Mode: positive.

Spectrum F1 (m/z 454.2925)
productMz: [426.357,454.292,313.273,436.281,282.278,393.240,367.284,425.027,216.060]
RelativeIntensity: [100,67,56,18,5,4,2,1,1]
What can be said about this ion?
lysophosphatidylethanolamine; LPE 16:0; C21H44NO7P; [M+H]+. Eluted at 1.8 min.
Peaks:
  m/z 454.292 precursor
  m/z 436.281 C21H43NO6P+
  m/z 393.240 C19H38O6P+
  m/z 313.273 C19H37O3+
  m/z 282.278 C18H36NO+

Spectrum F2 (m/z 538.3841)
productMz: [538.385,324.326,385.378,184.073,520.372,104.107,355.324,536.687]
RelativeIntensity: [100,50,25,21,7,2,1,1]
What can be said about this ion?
[M+H]+ of LPC 19:0, C27H56NO7P (rule-based lipid annotation). Eluted at 3.0 min.
Peaks:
  m/z 538.385 precursor
  m/z 520.372 C27H55NO6P+
  m/z 324.326 C21H42NO+
  m/z 184.073 C5H15NO4P+

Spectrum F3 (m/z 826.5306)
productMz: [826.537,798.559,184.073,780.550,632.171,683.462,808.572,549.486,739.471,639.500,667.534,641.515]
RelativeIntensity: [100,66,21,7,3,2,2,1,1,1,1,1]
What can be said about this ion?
Not annotated. Eluted at 5.0 min.

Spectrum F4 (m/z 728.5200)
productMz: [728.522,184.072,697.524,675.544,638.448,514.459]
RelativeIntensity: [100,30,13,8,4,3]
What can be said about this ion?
PC 32:3, C40H74NO8P, [M+H]+; phosphatidylcholine by its class-specific fragments. Eluted at 5.2 min.
Peaks:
  m/z 728.522 precursor
  m/z 638.448 C40H63O4P+•
  m/z 514.459 C34H60NO2+
  m/z 184.072 C5H15NO4P+

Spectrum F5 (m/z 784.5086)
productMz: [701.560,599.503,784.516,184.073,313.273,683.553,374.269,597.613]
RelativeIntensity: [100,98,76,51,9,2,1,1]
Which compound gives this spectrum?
phosphatidylserine; PS 36:4; C42H74NO10P; [M+H]+. Eluted at 5.3 min.
Peaks:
  m/z 784.516 precursor
  m/z 599.503 C39H67O4+
  m/z 313.273 C19H37O3+

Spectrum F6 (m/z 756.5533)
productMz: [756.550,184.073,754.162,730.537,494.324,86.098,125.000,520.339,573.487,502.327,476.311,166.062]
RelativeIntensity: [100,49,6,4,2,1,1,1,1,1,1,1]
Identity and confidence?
[M+H]+ of PC 34:3, C42H78NO8P (rule-based lipid annotation). Eluted at 5.7 min.
Peaks:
  m/z 756.550 precursor
  m/z 730.537 C40H77NO8P+
  m/z 184.073 C5H15NO4P+

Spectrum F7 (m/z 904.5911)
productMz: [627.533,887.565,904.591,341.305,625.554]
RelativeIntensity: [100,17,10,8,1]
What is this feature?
Ion C47H87NO13P+, likely [M+NH4]+ of C47H83O13P; structure open. Class: Glycerophospholipids. Estimated probability 0.99. Eluted at 5.8 min.
Peaks:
  m/z 904.591 precursor
  m/z 887.565 C47H84O13P+
  m/z 627.533 C41H71O4+
  m/z 341.305 C21H41O3+

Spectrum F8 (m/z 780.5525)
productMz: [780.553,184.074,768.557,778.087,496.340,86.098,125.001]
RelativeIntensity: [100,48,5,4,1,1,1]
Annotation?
[M+H]+ of PC 36:5, C44H78NO8P (rule-based lipid annotation). Eluted at 5.9 min.
Peaks:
  m/z 780.553 precursor
  m/z 184.074 C5H15NO4P+

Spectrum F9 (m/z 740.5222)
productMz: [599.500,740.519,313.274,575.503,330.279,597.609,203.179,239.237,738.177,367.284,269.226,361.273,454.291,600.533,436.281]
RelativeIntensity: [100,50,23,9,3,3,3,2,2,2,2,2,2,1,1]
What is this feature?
Fragments are those of a phosphatidylethanolamine. Mass fits PE 36:4, C41H74NO8P, as [M+H]+. Sum composition; the individual chains are not resolved. Eluted at 6.4 min.
Peaks:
  m/z 740.519 precursor
  m/z 599.500 C39H67O4+
  m/z 575.503 C37H67O4+
  m/z 313.274 C19H37O3+

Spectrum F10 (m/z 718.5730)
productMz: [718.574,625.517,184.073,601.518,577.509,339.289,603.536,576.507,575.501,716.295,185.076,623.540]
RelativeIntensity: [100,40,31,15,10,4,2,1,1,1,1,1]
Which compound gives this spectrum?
Lipid: PC O-32:1 (C40H80NO7P, [M+H]+). Only the total of carbons and double bonds is known. Eluted at 6.5 min.
Peaks:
  m/z 718.574 precursor
  m/z 625.517 C34H74O7P+
  m/z 603.536 C39H71O4+
  m/z 601.518 C39H69O4+
  m/z 339.289 C21H39O3+
  m/z 184.073 C5H15NO4P+

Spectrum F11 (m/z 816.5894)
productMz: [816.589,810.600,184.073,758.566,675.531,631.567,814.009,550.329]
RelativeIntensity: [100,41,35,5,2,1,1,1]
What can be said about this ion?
ether phosphatidylcholine; PC O-40:8; C48H82NO7P; [M+H]+. Eluted at 6.6 min.
Peaks:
  m/z 816.589 precursor
  m/z 184.073 C5H15NO4P+

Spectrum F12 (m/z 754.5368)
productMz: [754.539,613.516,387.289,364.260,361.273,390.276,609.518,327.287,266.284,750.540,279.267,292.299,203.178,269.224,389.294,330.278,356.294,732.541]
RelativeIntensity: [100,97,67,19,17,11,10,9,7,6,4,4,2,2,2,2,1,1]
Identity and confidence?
Fragments are those of a phosphatidylethanolamine. Mass fits PE 37:4, C42H76NO8P, as [M+H]+. Eluted at 6.7 min.
Peaks:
  m/z 754.539 precursor
  m/z 613.516 C40H69O4+
  m/z 390.276 C20H41NO4P+
  m/z 387.289 C25H39O3+
  m/z 364.260 C18H39NO4P+
  m/z 361.273 C23H37O3+
  m/z 327.287 C20H39O3+
  m/z 279.267 C19H35O+
  m/z 266.284 C18H36N+

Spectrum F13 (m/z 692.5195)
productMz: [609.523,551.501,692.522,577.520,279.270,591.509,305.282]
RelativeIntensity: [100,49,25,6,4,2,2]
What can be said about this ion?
phosphatidylethanolamine; PE 32:0; C37H74NO8P; [M+H]+. Eluted at 6.7 min.
Peaks:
  m/z 692.522 precursor
  m/z 609.523 C34H74O6P+
  m/z 551.501 C35H67O4+

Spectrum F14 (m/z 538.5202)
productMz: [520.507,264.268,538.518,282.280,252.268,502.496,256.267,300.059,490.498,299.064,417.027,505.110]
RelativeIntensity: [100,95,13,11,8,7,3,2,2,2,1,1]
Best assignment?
Cer 18:1;O2/16:0, C34H67NO3, [M+H]+; ceramide by its class-specific fragments. Eluted at 6.8 min.
Peaks:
  m/z 538.518 precursor
  m/z 520.507 C34H66NO2+
  m/z 502.496 C34H64NO+
  m/z 282.280 C18H36NO+
  m/z 264.268 C18H34N+
  m/z 252.268 C17H34N+

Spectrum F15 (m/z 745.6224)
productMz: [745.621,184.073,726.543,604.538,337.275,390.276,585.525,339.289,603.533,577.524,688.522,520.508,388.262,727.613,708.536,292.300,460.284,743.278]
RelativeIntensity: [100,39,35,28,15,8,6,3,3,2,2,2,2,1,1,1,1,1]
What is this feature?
Fragments are those of a sphingomyelin. Mass fits SM 37:1;O2, C42H85N2O6P, as [M+H]+. Eluted at 6.8 min.
Peaks:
  m/z 745.621 precursor
  m/z 585.525 C39H69O3+
  m/z 520.508 C34H66NO2+
  m/z 390.276 C20H41NO4P+
  m/z 339.289 C21H39O3+
  m/z 184.073 C5H15NO4P+

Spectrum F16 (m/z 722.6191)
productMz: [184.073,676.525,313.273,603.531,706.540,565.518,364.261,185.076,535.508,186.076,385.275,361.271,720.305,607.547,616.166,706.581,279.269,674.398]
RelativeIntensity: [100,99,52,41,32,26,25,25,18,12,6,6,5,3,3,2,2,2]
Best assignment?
No confident match or formula. Eluted at 7.0 min.

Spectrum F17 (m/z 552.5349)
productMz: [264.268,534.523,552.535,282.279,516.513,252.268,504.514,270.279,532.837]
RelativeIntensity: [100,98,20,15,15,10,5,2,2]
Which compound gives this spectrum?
ceramide; Cer 18:1;O2/17:0; C35H69NO3; [M+H]+. Double-bond positions are not determined. Eluted at 7.1 min.
Peaks:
  m/z 552.535 precursor
  m/z 534.523 C35H68NO2+
  m/z 516.513 C35H66NO+
  m/z 504.514 C34H66NO+
  m/z 282.279 C18H36NO+
  m/z 264.268 C18H34N+
  m/z 252.268 C17H34N+

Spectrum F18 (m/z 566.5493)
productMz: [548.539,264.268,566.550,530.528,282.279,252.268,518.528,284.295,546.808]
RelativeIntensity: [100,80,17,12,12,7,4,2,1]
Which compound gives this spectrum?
Head-group and chain ions give ceramide: Cer 18:1;O2/18:0, C36H71NO3, [M+H]+. Eluted at 7.4 min.
Peaks:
  m/z 566.550 precursor
  m/z 548.539 C36H70NO2+
  m/z 530.528 C36H68NO+
  m/z 282.279 C18H36NO+
  m/z 264.268 C18H34N+
  m/z 252.268 C17H34N+

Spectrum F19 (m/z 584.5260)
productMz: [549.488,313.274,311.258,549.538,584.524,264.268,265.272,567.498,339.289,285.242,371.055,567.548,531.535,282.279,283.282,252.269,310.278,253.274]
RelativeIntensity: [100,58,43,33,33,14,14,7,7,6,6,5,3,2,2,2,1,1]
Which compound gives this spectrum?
[M+NH4]+ of DG 16:0_16:1, C35H66O5 (rule-based lipid annotation). Eluted at 7.5 min.
Peaks:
  m/z 584.524 precursor
  m/z 567.498 C35H67O5+
  m/z 549.488 C35H65O4+
  m/z 339.289 C21H39O3+
  m/z 313.274 C19H37O3+
  m/z 311.258 C19H35O3+
  m/z 285.242 C17H33O3+
  m/z 264.268 C18H34N+

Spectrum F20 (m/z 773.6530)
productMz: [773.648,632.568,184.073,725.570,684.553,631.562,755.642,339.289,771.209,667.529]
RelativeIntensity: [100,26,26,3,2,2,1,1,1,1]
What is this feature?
Level 3: SM 39:1;O2 | C44H89N2O6P | [M+H]+. Only the total of carbons and double bonds is known. Eluted at 7.5 min.
Peaks:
  m/z 773.648 precursor
  m/z 184.073 C5H15NO4P+

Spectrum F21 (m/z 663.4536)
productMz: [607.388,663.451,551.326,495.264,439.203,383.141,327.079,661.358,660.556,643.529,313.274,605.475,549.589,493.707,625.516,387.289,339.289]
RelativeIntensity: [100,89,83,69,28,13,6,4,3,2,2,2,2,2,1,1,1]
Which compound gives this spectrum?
C42H63O4P, seen as [M+H]+. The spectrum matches Tris(2,4-di-tert-butylphenyl)phosphate, CC(C)(C)c1ccc(OP(=O)(Oc2ccc(C(C)(C)C)cc2C(C)(C)C)Oc2ccc(C(C)(C)C)cc2C(C)(C)C)c(C(C)(C)C)c1 (MSI level 2). Belongs to Organic acids and derivatives / Organic phosphoric acids and derivatives. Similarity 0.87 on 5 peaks. Eluted at 7.6 min.
Peaks:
  m/z 663.451 precursor
  m/z 607.388 C38H56O4P+
  m/z 551.326 C34H48O4P+
  m/z 495.264 C30H40O4P+
  m/z 439.203 C26H32O4P+
  m/z 383.141 C22H24O4P+

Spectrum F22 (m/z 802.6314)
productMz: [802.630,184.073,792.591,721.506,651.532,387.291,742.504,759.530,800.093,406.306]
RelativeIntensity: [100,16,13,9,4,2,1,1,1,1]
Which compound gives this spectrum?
[M+H]+ of PC 37:1, C45H88NO8P (rule-based lipid annotation). Sum composition; the individual chains are not resolved. Eluted at 7.6 min.
Peaks:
  m/z 802.630 precursor
  m/z 406.306 C21H45NO4P+
  m/z 387.291 C25H39O3+
  m/z 184.073 C5H15NO4P+

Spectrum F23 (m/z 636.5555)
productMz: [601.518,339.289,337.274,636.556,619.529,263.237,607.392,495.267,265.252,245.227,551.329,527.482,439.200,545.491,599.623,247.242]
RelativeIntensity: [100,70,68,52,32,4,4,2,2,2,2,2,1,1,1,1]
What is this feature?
[M+NH4]+ of DG 18:1_18:2, C39H70O5 (rule-based lipid annotation). Eluted at 7.6 min.
Peaks:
  m/z 619.529 C39H71O5+
  m/z 601.518 C39H69O4+
  m/z 339.289 C21H39O3+
  m/z 337.274 C21H37O3+
  m/z 263.237 C18H31O+

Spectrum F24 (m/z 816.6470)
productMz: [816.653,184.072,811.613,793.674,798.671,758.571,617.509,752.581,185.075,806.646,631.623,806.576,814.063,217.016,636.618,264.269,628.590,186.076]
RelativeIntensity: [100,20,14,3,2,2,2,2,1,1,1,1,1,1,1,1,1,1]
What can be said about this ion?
Level 3: PC 38:1 | C46H90NO8P | [M+H]+. Eluted at 7.9 min.
Peaks:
  m/z 816.653 precursor
  m/z 758.571 C42H81NO8P+
  m/z 184.072 C5H15NO4P+

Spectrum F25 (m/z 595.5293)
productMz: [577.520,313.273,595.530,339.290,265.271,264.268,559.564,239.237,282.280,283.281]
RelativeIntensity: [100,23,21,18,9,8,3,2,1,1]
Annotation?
Tentative composition C37H71O5+. Eluted at 7.9 min.
Peaks:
  m/z 595.530 precursor
  m/z 577.520 C37H69O4+
  m/z 339.290 C21H39O3+
  m/z 313.273 C19H37O3+

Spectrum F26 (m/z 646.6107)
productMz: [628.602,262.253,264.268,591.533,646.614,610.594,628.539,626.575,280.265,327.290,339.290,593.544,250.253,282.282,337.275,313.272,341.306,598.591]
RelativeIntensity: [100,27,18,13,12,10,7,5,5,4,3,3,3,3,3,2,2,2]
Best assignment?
Ion C42H80NO3+, likely [M+H]+ of C42H79NO3; structure open. Estimated probability 0.97. Eluted at 8.1 min.
Peaks:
  m/z 646.614 precursor
  m/z 628.602 C42H78NO2+
  m/z 610.594 C42H76NO+
  m/z 327.290 C20H39O3+
  m/z 264.268 C18H34N+
  m/z 262.253 C18H32N+

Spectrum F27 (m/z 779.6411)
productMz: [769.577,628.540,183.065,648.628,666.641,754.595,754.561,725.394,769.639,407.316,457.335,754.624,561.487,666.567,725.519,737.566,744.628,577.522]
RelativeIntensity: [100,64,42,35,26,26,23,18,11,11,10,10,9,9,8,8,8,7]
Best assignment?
No confident match or formula. Eluted at 8.2 min.

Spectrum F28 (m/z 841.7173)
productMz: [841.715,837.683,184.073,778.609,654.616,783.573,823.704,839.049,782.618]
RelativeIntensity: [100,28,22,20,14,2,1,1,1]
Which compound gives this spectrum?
Level 3: SM 44:2;O2 | C49H97N2O6P | [M+H]+. Eluted at 8.3 min.
Peaks:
  m/z 841.715 precursor
  m/z 823.704 C49H96N2O5P+
  m/z 184.073 C5H15NO4P+

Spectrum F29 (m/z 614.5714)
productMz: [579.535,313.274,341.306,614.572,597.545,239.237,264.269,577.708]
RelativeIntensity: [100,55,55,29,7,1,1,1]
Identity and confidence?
Fragments are those of a diacylglycerol. Mass fits DG 16:0_18:0, C37H72O5, as [M+NH4]+. Eluted at 8.3 min.
Peaks:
  m/z 614.572 precursor
  m/z 597.545 C37H73O5+
  m/z 579.535 C37H71O4+
  m/z 341.306 C21H41O3+
  m/z 313.274 C19H37O3+

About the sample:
Source: Rattus norvegicus
Preparation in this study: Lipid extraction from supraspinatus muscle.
Setting: right shoulder
Material: supraspinatus muscle
Health: rotator cuff tear
Time: 60 days after surgery
Project: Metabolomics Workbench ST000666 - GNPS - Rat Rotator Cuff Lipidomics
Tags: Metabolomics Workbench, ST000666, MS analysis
